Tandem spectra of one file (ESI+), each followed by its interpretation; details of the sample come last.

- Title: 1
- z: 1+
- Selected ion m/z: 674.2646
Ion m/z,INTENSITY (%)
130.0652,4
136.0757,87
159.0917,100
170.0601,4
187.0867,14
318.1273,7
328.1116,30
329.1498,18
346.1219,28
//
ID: Composition C35H40N5O7S+; not identified further. Class: Polypeptides. Confidence 0.99. Retention 7.1 min.
Peaks:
- 136.0757 C8H10NO+
- 159.0917 C10H11N2+
- 187.0867 C11H11N2O+

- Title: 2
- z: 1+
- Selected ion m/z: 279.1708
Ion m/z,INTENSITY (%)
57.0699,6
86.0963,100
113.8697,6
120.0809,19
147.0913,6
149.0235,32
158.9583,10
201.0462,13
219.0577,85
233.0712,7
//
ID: Likely formula C15H22N2O3 ([M+H]+, ion C15H23N2O3+). Class: Carboxylic acids and derivatives. Confidence 0.93. Retention 7.2 min.
Structure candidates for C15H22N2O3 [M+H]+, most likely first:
- 0.16 H-Leu-Phe-OH, CC(C)CC(N)C(=O)NC(Cc1ccccc1)C(=O)O
- 0.11 H-Ile-Phe, CCC(C)C(N)C(=O)NC(Cc1ccccc1)C(=O)O
- 0.73 other
Peaks:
- 57.0699 C4H9+
- 86.0963 C5H12N+
- 120.0809 C8H10N+
- 147.0913 C9H11N2+
- 149.0235 C8H5O3+

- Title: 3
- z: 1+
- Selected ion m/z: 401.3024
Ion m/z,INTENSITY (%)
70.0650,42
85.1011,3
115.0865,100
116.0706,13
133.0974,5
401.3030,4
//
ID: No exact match. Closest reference: FA 16:1 amide of ornithine ([M+H]+ 369.3112), shifted by +31.9898 (+O2). Ion C21H41N2O5+, neutral C21H40N2O5. Most simply two more oxygens, position undetermined. Retention 7.1 min.
Peaks:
- 70.0650 C4H8N+
- 115.0865 C5H11N2O+
- 116.0706 C5H10NO2+
- 133.0974 C5H13N2O2+
- 401.3030 precursor

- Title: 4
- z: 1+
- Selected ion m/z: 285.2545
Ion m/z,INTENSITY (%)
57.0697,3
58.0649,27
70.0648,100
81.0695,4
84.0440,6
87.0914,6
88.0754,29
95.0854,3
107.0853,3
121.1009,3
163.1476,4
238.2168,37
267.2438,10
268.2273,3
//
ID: Composition C16H33N2O2+; not identified further. Confidence 0.99. Retention 7.2 min.
Peaks:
- 58.0649 C3H8N+
- 70.0648 C4H8N+
- 84.0440 C4H6NO+
- 87.0914 C4H11N2+
- 88.0754 C4H10NO+
- 238.2168 C15H28NO+ loss of CH5NO
- 267.2438 C16H31N2O+ loss of H2O

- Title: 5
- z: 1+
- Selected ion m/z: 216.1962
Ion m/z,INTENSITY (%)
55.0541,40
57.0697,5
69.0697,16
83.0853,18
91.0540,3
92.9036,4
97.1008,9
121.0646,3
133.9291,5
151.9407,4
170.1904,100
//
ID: Likely formula C12H25NO2 ([M+H]+, ion C12H26NO2+). Class: Carboxylic acids and derivatives. Confidence 0.98. Retention 7.1 min.
Structure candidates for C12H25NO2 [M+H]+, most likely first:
- 0.46 2-aminododecanoic acid, CCCCCCCCCCC(N)C(=O)O
- 0.08 CC(C)CCCCCCCC(N)C(=O)O (in silico)
- 0.46 other
Peaks:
- 55.0541 C4H7+
- 57.0697 C4H9+
- 69.0697 C5H9+
- 83.0853 C6H11+
- 97.1008 C7H13+
- 170.1904 C11H24N+ loss of CH2O2

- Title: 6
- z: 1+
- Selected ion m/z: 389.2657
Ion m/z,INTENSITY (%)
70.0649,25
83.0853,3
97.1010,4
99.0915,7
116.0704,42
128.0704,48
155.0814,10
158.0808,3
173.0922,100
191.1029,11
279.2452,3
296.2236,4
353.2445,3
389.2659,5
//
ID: Likely formula C19H36N2O6 ([M+H]+, ion C19H37N2O6+). Class: Carboxylic acids and derivatives. Confidence 0.99. Retention 7.1 min.
Peaks:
- 70.0649 C4H8N+
- 99.0915 C5H11N2+
- 116.0704 C5H10NO2+
- 128.0704 C6H10NO2+
- 155.0814 C7H11N2O2+
- 173.0922 C7H13N2O3+
- 191.1029 C7H15N2O4+
- 389.2659 precursor

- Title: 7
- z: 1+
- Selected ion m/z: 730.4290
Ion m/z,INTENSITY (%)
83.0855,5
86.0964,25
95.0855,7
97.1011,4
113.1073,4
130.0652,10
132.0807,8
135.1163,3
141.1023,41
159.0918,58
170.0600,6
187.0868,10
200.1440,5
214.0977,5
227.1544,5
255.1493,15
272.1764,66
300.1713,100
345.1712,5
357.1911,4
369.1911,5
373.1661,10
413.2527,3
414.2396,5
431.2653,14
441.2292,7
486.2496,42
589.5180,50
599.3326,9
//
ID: Likely formula C40H55N7O6 ([M+H]+, ion C40H56N7O6+). Confidence 0.94. Retention 7.2 min.
Peaks:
- 83.0855 C6H11+
- 86.0964 C5H12N+
- 95.0855 C7H11+
- 113.1073 C6H13N2+
- 130.0652 C9H8N+
- 132.0807 C9H10N+
- 141.1023 C7H13N2O+
- 159.0918 C10H11N2+
- 170.0600 C11H8NO+
- 187.0868 C11H11N2O+
- 200.1440 C14H18N+
- 214.0977 C12H12N3O+
- 227.1544 C15H19N2+
- 255.1493 C16H19N2O+
- 272.1764 C16H22N3O+
- 300.1713 C17H22N3O2+
- 369.1911 C20H25N4O3+
- 431.2653 C23H35N4O4+
- 441.2292 C27H29N4O2+
- 486.2496 C28H32N5O3+
- 599.3326 C34H43N6O4+

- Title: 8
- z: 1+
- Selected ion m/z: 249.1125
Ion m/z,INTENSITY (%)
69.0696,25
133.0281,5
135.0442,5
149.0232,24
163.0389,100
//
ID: Likely formula C14H16O4 ([M+H]+, ion C14H17O4+). Class: Benzene and substituted derivatives. Confidence 0.73. Retention 7.3 min.
Structure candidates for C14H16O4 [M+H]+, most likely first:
- 0.09 C=C(C)CCOC(=O)c1ccccc1C(=O)OC
- 0.04 C=CCCCOC(=O)c1ccccc1C(=O)OC (in silico)
- 0.87 other
Peaks:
- 69.0696 C5H9+
- 133.0281 C8H5O2+
- 135.0442 C8H7O2+
- 149.0232 C8H5O3+
- 163.0389 C9H7O3+ loss of C5H10O

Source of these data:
Source: Burkholderia
Acquired on: Orbitrap ID-X
Study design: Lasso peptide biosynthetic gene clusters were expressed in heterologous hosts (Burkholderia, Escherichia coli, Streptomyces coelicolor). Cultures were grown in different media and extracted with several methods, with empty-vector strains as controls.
This injection: method: Orbitrap ID-X LC-MS/MS; extract: butanol; medium: M20
Title: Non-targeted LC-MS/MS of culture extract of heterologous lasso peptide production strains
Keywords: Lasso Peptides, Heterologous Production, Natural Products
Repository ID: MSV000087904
